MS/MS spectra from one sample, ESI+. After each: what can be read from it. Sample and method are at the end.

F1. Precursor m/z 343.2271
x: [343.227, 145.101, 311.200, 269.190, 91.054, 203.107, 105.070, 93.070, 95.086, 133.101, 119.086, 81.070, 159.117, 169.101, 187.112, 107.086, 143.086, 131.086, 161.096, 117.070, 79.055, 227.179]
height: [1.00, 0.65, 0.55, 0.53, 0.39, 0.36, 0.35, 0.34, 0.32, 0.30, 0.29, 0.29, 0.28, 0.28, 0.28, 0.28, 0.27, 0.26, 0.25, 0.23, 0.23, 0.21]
annotation: ["C22H31O3+ precursor", "C11H13+", "C21H27O2+ loss of CH4O", "C19H25O+ loss of C3H6O2", "C7H7+", "C13H15O2+", "C8H9+", "C7H9+", "C7H11+", "C10H13+", "C9H11+", "C6H9+", "C12H15+", "C13H13+", "C13H15O+", "C8H11+", "C11H11+", "C10H11+", "C11H13O+", "C9H9+", "C6H7+", "C17H23+"]
-> Ion formula C22H31O3+; adduct and structure open. (p = 1.00). Elutes at 10.8 min.

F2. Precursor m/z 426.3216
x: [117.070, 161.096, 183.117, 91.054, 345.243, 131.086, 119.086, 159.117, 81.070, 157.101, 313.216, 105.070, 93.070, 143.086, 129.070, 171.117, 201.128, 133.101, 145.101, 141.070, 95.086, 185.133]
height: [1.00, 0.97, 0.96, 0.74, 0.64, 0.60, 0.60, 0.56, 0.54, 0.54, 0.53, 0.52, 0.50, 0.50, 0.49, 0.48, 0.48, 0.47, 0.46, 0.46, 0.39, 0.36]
annotation: ["C9H9+", "C11H13O+", "C14H15+", "C7H7+", "C22H33O3+ loss of C2H11NO2", "C10H11+", "C9H11+", "C12H15+", "C6H9+", "C12H13+", "C21H29O2+", "C8H9+", "C7H9+", "C11H11+", "C10H9+", "C13H15+", "C14H17O+", "C10H13+", "C11H13+", "C11H9+", "C7H11+", "C14H17+"]
-> Ion C24H44NO5+, likely [M+NH4]+ of C24H40O5; structure open. (p = 0.98). Elutes at 10.8 min.

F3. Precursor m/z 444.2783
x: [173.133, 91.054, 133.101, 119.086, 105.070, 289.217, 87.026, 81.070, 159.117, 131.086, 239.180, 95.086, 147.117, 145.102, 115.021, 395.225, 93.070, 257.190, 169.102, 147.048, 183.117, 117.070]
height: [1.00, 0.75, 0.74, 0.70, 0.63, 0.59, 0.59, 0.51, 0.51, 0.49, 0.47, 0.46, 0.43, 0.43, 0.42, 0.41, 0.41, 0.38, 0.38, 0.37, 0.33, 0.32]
annotation: ["C13H17+", "C7H7+", "C10H13+", "C9H11+", "C8H9+", "C19H29O2+", "C4H7S+", "C6H9+", "C12H15+", "C10H11+", "C18H23+", "C7H11+", "C11H15+", "C11H13+", "C5H7OS+", "C22H35O4S+ loss of CH7NO", "C7H9+", null, "C13H13+", "C6H11O2S+", "C14H15+", "C9H9+"]
-> Best ion formula, uncertain: C23H42NO5S+. (p = 0.75). Elutes at 10.8 min.

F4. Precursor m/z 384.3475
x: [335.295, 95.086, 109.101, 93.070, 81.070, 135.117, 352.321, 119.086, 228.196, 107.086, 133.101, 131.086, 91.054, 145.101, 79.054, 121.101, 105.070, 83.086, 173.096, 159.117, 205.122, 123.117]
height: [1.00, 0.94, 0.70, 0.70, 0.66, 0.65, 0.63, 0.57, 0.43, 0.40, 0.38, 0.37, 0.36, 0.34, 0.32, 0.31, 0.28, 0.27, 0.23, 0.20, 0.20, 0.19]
annotation: ["C22H39O2+ loss of CH7NO", "C7H11+", "C8H13+", "C7H9+", "C6H9+", "C10H15+", "C22H42NO2+ loss of CH4O", "C9H11+", "C13H26NO2+", "C8H11+", "C10H13+", "C10H11+", "C7H7+", "C11H13+", "C6H7+", "C9H13+", "C8H9+", "C6H11+", null, "C12H15+", null, "C9H15+"]
-> Best ion formula, uncertain: C23H46NO3+. (p = 0.88). Elutes at 10.8 min.

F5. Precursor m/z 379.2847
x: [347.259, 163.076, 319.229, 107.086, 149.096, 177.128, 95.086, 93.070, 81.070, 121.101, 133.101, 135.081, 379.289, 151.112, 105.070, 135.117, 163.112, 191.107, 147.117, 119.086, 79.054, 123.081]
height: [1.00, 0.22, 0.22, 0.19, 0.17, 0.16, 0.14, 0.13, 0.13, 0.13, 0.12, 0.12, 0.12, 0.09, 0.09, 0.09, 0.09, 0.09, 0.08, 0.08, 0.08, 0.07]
annotation: ["C22H35O3+ loss of CH4O", "C10H11O2+", null, "C8H11+", "C10H13O+", "C12H17O+", "C7H11+", "C7H9+", "C6H9+", "C9H13+", "C10H13+", "C9H11O+", "C23H39O4+ precursor", "C10H15O+", "C8H9+", "C10H15+", "C11H15O+", "C12H15O2+", "C11H15+", "C9H11+", "C6H7+", "C8H11O+"]
-> Ion formula C23H39O4+; adduct and structure open. (p = 0.99). Elutes at 10.8 min.

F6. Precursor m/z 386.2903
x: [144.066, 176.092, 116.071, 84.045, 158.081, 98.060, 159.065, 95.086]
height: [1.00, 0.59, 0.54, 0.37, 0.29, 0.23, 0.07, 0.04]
annotation: ["C6H10NO3+", "C7H14NO4+", "C5H10NO2+", "C4H6NO+", "C7H12NO3+", "C5H8NO+", "C7H11O4+", "C7H11+"]
-> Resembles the [M+H]+ spectrum of aminoadipic-acid-C14:0 (CCCCCCCCCCCCCC(=O)NC(CCCC(=O)O)C(=O)O, m/z 372.2744); the precursor differs by +CH2. 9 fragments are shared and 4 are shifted. Ion C21H40NO5+, neutral C21H39NO5. Likely change: one more CH2 (methylated form or homolog). Elutes at 10.8 min.

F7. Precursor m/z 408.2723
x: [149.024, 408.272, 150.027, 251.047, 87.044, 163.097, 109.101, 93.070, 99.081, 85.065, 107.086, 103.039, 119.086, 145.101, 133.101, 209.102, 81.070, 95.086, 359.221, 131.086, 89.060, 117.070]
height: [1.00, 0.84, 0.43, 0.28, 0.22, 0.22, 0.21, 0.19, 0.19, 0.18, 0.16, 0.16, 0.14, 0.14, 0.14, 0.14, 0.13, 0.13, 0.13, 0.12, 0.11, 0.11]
annotation: ["C8H5O3+", "C21H39NNaO5+ precursor", null, null, "C4H7O2+", "C7H15O4+", "C8H13+", "C7H9+", "C6H11O+", "C5H9O+", "C8H11+", "C4H7O3+", "C9H11+", "C11H13+", "C10H13+", null, "C6H9+", "C7H11+", null, "C10H11+", null, "C9H9+"]
-> Ion C21H39NNaO5+, likely [M+Na]+ of C21H39NO5; structure open. Class: Carboxylic acids and derivatives. This ion alone may not settle the call. (p = 0.92). Elutes at 10.8 min.

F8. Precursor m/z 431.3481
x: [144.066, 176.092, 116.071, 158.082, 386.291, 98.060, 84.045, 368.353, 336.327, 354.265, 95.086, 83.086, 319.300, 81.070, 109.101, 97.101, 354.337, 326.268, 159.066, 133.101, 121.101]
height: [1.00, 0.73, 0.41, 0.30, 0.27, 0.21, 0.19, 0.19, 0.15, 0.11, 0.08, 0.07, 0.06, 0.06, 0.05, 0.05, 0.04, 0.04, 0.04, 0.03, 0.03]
annotation: ["C6H10NO3+", "C7H14NO4+", "C5H10NO2+", "C7H12NO3+", "C21H40NO5+ loss of C2H7N", "C5H8NO+", "C4H6NO+", null, "C22H42NO+ loss of CH5NO4", "C20H36NO4+ loss of C3H11NO", "C7H11+", "C6H11+", "C22H39O+", "C6H9+", "C8H13+", "C7H13+", "C22H44NO2+ loss of CH3NO3", null, "C7H11O4+", null, null]
-> Ion C23H47N2O5+, likely [M+NH4]+ of C23H43NO5; structure open. Class: Carboxylic acids and derivatives. (p = 0.97). Elutes at 10.8 min.

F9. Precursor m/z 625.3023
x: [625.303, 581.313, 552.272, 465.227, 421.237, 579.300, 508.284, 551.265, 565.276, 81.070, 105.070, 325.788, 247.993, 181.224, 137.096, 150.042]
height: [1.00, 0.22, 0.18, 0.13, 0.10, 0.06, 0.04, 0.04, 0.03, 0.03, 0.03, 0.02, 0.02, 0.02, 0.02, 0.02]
annotation: ["C36H41N4O6+ precursor", "C35H41N4O4+ loss of CO2", null, "C28H33O6+", "C27H33O4+", null, null, "C33H35N4O4+ loss of C3H6O2", null, "C6H9+", "C8H9+", null, null, null, "C9H13O+", null]
-> Ion C36H41N4O6+, likely [M+H]+ of C36H40N4O6; structure open. Class: Tetrapyrroles and derivatives. (p = 0.95). Elutes at 10.8 min.
Structure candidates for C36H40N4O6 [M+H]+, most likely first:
22% C=Cc1c(C)c2cc3nc(c(CC(=O)OC)c4nc(cc5[nH]c(cc1[nH]2)c(C)c5CC)C(C)=C4C(=O)O)C(CCC(=O)OC)C3C
78% other

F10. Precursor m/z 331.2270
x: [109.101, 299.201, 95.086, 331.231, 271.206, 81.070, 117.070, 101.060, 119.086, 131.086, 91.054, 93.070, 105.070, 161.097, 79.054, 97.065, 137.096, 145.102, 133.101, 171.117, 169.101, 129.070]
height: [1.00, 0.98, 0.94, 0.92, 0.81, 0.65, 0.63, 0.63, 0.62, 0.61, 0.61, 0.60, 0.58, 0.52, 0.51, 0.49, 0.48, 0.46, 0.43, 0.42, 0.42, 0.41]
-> Unknown. Elutes at 10.9 min.

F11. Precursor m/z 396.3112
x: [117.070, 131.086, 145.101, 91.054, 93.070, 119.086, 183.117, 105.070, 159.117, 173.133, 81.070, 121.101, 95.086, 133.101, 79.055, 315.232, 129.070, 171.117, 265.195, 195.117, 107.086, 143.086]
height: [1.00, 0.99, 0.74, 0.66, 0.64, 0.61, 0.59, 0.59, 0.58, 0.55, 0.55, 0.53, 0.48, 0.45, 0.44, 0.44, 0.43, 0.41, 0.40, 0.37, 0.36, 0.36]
annotation: ["C9H9+", "C10H11+", "C11H13+", "C7H7+", "C7H9+", "C9H11+", "C14H15+", "C8H9+", "C12H15+", "C13H17+", "C6H9+", "C9H13+", "C7H11+", "C10H13+", "C6H7+", "C21H31O2+ loss of C2H11NO2", "C10H9+", "C13H15+", "C20H25+", "C15H15+", "C8H11+", "C11H11+"]
-> Ion formula C23H42NO4+; adduct and structure open. (p = 0.99). Elutes at 10.9 min.

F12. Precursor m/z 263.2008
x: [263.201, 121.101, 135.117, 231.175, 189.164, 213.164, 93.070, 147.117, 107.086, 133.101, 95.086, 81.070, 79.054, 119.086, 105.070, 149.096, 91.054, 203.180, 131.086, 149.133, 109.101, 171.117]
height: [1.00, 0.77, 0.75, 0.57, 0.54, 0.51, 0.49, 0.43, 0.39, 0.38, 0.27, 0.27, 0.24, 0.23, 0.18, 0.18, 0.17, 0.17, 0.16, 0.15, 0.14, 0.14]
annotation: ["C17H27O2+ precursor", "C9H13+", "C10H15+", "C16H23O+ loss of CH4O", "C14H21+ loss of C3H6O2", "C16H21+ loss of CH6O2", "C7H9+", "C11H15+", "C8H11+", "C10H13+", "C7H11+", "C6H9+", "C6H7+", "C9H11+", "C8H9+", "C10H13O+", "C7H7+", "C15H23+ loss of C2H4O2", "C10H11+", "C11H17+", "C8H13+", null]
-> Ion formula C17H27O2+; adduct and structure open. (p = 1.00). Elutes at 10.9 min.

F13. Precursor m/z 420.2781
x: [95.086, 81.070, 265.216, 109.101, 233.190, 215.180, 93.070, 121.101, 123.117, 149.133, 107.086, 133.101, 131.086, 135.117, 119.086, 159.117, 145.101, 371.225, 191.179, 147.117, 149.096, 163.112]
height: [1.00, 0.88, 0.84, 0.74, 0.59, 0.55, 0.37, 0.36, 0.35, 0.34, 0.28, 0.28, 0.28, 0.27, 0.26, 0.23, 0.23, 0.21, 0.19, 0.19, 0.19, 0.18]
annotation: ["C7H11+", "C6H9+", "C17H29O2+", "C8H13+", null, "C16H23+", "C7H9+", "C9H13+", "C9H15+", "C11H17+", "C8H11+", "C10H13+", "C10H11+", "C10H15+", "C9H11+", "C12H15+", "C11H13+", "C20H35O4S+ loss of CH7NO", "C14H23+", "C11H15+", "C10H13O+", "C11H15O+"]
-> Ion C21H42NO5S+, likely [M+NH4]+ of C21H38O5S; structure open. (p = 0.90). Elutes at 10.9 min.

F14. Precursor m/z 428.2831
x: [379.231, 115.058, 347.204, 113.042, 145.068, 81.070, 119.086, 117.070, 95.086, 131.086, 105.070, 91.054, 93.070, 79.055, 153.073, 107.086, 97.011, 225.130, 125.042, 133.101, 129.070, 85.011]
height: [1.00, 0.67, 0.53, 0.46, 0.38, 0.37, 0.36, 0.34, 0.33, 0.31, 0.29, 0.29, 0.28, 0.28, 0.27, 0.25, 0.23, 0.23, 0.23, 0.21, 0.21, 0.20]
annotation: ["C22H35O3S+ loss of CH7NO", "C6H11S+", "C21H31O2S+ loss of C2H11NO2", "C6H9S+", "C7H13OS+", "C6H9+", "C9H11+", "C9H9+", "C7H11+", "C10H11+", "C8H9+", "C7H7+", "C7H9+", "C6H7+", "C9H13S+", "C8H11+", "C5H5S+", "C13H21OS+", "C7H9S+", "C10H13+", "C10H9+", "C4H5S+"]
-> Ion C23H42NO4S+, likely [M+NH4]+ of C23H38O4S; structure open. (p = 0.95). Elutes at 10.9 min.

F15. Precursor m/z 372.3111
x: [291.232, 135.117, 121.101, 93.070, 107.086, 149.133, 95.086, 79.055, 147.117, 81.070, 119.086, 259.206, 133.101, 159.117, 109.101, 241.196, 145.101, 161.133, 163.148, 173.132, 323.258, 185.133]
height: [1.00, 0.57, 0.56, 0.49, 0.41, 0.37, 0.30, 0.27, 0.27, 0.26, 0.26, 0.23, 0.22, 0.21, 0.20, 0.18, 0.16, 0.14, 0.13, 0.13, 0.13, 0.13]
annotation: ["C19H31O2+ loss of C2H11NO2", "C10H15+", "C9H13+", "C7H9+", "C8H11+", "C11H17+", "C7H11+", "C6H7+", "C11H15+", "C6H9+", "C9H11+", "C18H27O+", "C10H13+", "C12H15+", "C8H13+", "C18H25+", "C11H13+", "C12H17+", "C12H19+", "C13H17+", "C20H35O3+ loss of CH7NO", "C14H17+"]
-> Ion formula C21H42NO4+; adduct and structure open. Class: Fatty Acyls. (p = 0.99). Elutes at 10.9 min.

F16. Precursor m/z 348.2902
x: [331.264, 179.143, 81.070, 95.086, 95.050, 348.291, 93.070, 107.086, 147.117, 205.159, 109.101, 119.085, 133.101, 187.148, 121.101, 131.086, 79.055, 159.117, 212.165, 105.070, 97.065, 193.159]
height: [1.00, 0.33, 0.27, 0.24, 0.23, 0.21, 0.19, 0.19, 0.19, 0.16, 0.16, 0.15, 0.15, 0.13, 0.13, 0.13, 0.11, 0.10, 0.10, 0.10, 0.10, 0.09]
annotation: ["C22H35O2+ loss of NH3", "C12H19O+", "C6H9+", "C7H11+", "C6H7O+", "C22H38NO2+ precursor", "C7H9+", "C8H11+", "C11H15+", "C14H21O+", "C8H13+", "C9H11+", "C10H13+", "C14H19+", "C9H13+", "C10H11+", "C6H7+", "C12H15+", "C12H22NO2+", "C8H9+", "C6H9O+", "C13H21O+"]
-> Ion formula C22H38NO2+; adduct and structure open. (p = 0.99). Elutes at 11.0 min.

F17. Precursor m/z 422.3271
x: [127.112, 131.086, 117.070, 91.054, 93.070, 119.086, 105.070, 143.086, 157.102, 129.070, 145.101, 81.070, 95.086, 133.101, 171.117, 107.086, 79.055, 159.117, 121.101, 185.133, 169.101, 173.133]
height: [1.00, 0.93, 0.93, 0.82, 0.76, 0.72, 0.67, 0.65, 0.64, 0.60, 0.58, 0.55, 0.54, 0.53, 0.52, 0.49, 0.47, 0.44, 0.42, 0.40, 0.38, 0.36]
annotation: ["C8H15O+", "C10H11+", "C9H9+", "C7H7+", "C7H9+", "C9H11+", "C8H9+", "C11H11+", "C12H13+", "C10H9+", "C11H13+", "C6H9+", "C7H11+", "C10H13+", "C13H15+", "C8H11+", "C6H7+", "C12H15+", "C9H13+", "C14H17+", "C13H13+", "C13H17+"]
-> Ion C25H44NO4+, likely [M+NH4]+ of C25H40O4; structure open. (p = 0.93). Elutes at 11.0 min.

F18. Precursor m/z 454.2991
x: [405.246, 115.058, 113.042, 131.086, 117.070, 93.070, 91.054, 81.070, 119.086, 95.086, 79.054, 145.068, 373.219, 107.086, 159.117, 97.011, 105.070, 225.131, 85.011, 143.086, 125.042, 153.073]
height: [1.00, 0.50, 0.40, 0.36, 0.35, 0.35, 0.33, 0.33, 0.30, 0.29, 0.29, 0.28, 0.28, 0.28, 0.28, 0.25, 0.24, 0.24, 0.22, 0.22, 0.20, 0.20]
annotation: ["C24H37O3S+ loss of CH7NO", "C6H11S+", "C6H9S+", "C10H11+", "C9H9+", "C7H9+", "C7H7+", "C6H9+", "C9H11+", "C7H11+", "C6H7+", "C7H13OS+", null, "C8H11+", "C12H15+", "C5H5S+", "C8H9+", "C13H21OS+", "C4H5S+", "C11H11+", "C7H9S+", "C9H13S+"]
-> Best ion formula, uncertain: C25H44NO4S+. (p = 0.80). Elutes at 11.0 min.

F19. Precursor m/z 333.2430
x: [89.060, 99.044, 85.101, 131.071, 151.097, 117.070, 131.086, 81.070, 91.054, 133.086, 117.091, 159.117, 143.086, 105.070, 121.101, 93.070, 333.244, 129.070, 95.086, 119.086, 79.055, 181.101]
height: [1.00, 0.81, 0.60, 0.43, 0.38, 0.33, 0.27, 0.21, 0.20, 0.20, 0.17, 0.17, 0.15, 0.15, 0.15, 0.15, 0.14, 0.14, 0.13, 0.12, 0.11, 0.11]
annotation: [null, "C5H7O2+", "C6H13+", "C6H11O3+", null, "C9H9+", "C10H11+", "C6H9+", "C7H7+", null, "C6H13O2+", "C12H15+", "C11H11+", "C8H9+", "C9H13+", "C7H9+", "C21H33O3+ precursor", "C10H9+", "C7H11+", "C9H11+", "C6H7+", "C14H13+"]
-> Ion formula C21H33O3+; adduct and structure open. (p = 1.00). Elutes at 11.0 min.

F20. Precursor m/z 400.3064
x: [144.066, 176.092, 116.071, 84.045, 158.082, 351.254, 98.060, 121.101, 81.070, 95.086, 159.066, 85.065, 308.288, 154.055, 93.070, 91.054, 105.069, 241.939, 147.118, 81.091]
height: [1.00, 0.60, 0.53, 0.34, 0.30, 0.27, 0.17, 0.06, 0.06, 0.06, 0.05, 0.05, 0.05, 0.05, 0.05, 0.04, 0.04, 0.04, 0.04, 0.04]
annotation: ["C6H10NO3+", "C7H14NO4+", "C5H10NO2+", "C4H6NO+", "C7H12NO3+", "C21H35O4+ loss of CH7NO", "C5H8NO+", "C9H13+", "C6H9+", "C7H11+", null, "C5H9O+", null, null, "C7H9+", "C7H7+", "C8H9+", null, null, null]
-> Ion C22H42NO5+, likely [M+H]+ of C22H41NO5; structure open. Class: Carboxylic acids and derivatives. (p = 0.97). Elutes at 11.0 min.

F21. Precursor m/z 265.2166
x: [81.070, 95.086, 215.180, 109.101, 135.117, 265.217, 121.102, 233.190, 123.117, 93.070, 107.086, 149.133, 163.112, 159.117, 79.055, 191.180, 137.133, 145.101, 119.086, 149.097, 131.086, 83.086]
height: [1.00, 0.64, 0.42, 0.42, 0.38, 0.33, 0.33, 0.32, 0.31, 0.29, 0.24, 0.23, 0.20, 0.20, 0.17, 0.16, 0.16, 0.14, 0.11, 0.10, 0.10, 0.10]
annotation: ["C6H9+", "C7H11+", "C16H23+ loss of CH6O2", "C8H13+", "C10H15+", "C17H29O2+ precursor", "C9H13+", "C16H25O+ loss of CH4O", "C9H15+", "C7H9+", "C8H11+", "C11H17+", "C11H15O+", null, "C6H7+", "C14H23+ loss of C3H6O2", "C10H17+", "C11H13+", "C9H11+", "C10H13O+", "C10H11+", "C6H11+"]
-> Ion formula C17H29O2+; adduct and structure open. Class: Fatty Acyls. (p = 1.00). Elutes at 11.0 min.

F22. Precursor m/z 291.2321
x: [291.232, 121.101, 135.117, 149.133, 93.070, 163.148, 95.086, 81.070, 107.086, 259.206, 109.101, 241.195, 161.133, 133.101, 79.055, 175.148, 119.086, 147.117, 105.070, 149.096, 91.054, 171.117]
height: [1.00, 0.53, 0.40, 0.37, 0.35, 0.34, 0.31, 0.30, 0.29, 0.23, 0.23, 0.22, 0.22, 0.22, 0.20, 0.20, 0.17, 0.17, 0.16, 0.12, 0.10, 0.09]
annotation: ["C19H31O2+ precursor", "C9H13+", "C10H15+", "C11H17+", "C7H9+", "C12H19+", "C7H11+", "C6H9+", "C8H11+", "C18H27O+ loss of CH4O", "C8H13+", "C18H25+ loss of CH6O2", "C12H17+", "C10H13+", "C6H7+", "C13H19+", "C9H11+", "C11H15+", "C8H9+", "C10H13O+", "C7H7+", null]
-> Ion formula C19H31O2+; adduct and structure open. Class: Fatty Acyls. (p = 1.00). Elutes at 11.1 min.

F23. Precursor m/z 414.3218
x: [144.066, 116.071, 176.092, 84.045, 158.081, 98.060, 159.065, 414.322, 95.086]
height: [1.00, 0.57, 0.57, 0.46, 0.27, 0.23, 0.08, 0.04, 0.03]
annotation: ["C6H10NO3+", "C5H10NO2+", "C7H14NO4+", "C4H6NO+", "C7H12NO3+", "C5H8NO+", "C7H11O4+", "C23H44NO5+ precursor", null]
-> Ion formula C23H44NO5+; adduct and structure open. Class: Carboxylic acids and derivatives. (p = 1.00). Elutes at 11.1 min.

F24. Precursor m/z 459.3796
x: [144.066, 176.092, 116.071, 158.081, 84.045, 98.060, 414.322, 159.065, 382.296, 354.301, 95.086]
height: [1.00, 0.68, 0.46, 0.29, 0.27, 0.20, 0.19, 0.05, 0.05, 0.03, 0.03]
annotation: ["C6H10NO3+", "C7H14NO4+", "C5H10NO2+", "C7H12NO3+", "C4H6NO+", "C5H8NO+", "C23H44NO5+ loss of C2H7N", "C7H11O4+", "C22H40NO4+ loss of C3H11NO", null, null]
-> Ion formula C25H51N2O5+; adduct and structure open. (p = 0.95). Elutes at 11.1 min.

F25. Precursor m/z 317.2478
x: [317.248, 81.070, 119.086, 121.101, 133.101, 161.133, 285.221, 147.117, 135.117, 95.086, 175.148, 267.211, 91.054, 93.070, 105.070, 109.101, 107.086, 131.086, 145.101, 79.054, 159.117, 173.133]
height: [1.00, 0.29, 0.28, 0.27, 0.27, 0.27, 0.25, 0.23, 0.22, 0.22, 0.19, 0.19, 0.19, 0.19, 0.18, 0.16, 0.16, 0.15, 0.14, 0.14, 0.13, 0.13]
annotation: ["C21H33O2+ precursor", "C6H9+", "C9H11+", "C9H13+", "C10H13+", "C12H17+", "C20H29O+ loss of CH4O", "C11H15+", "C10H15+", "C7H11+", "C13H19+", "C20H27+ loss of CH6O2", "C7H7+", "C7H9+", "C8H9+", "C8H13+", "C8H11+", "C10H11+", "C11H13+", "C6H7+", "C12H15+", "C13H17+"]
-> Ion formula C21H33O2+; adduct and structure open. (p = 1.00). Elutes at 11.2 min.

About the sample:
Source given for the study: Ocean Environmental Samples
Instrument: Q Exactive
Run details: method: Q Exactive; setting: ocean, CCE P2107 cruise
Dataset: 220420 CCEP2107JA EnvMetabOrbi
